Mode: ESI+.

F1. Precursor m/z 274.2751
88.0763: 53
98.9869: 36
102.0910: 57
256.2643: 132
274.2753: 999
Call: C16H36NO2+; most likely C16H35NO2 as [M+H]+. No structure assigned. Confidence 0.98. Retention time: 5.8 min.
Candidates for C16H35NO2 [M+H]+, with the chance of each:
Lauryldiethanolamine, CCCCCCCCCCCCN(CCO)CCO 0.47
not listed 0.53
Peak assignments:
88.0763 C4H10NO+
102.0910 C5H12NO+
256.2643 C16H34NO+ (loss of H2O)
274.2753 C16H36NO2+ (precursor)

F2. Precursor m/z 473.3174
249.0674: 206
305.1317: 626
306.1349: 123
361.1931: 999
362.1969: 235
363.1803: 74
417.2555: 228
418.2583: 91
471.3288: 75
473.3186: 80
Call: C29H46O3P+; most likely C29H45O3P as [M+H]+. No structure assigned. Confidence 0.94. Retention time: 9.6 min.
Candidates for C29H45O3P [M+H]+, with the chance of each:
CC(C)(C)c1ccc(OP(C)(=O)Oc2ccc(C(C)(C)C)cc2C(C)(C)C)c(C(C)(C)C)c1 0.25
bis(2,4-ditert-butylphenyl) methyl phosphite, COP(Oc1ccc(C(C)(C)C)cc1C(C)(C)C)Oc1ccc(C(C)(C)C)cc1C(C)(C)C 0.14
Cc1cc(C(C)(C)C)c(OP(O)Oc2ccc(C(C)(C)C)cc2C(C)(C)C)c(C(C)(C)C)c1 0.11
not listed 0.50
Peak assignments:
305.1317 C17H22O3P+
361.1931 C21H30O3P+
417.2555 C25H38O3P+ (loss of C4H8)
473.3186 C29H46O3P+ (precursor)

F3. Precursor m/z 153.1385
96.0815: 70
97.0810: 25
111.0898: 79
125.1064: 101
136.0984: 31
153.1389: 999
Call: Ion formula C9H17N2+; adduct and structure open. Confidence 1.00. Retention time: 12.1 min.
Peak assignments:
96.0815 C6H10N+ (loss of C3H7N)
125.1064 C7H13N2+ (loss of C2H4)
153.1389 C9H17N2+ (precursor)

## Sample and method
Instrument: impact
Run type: blank
Method: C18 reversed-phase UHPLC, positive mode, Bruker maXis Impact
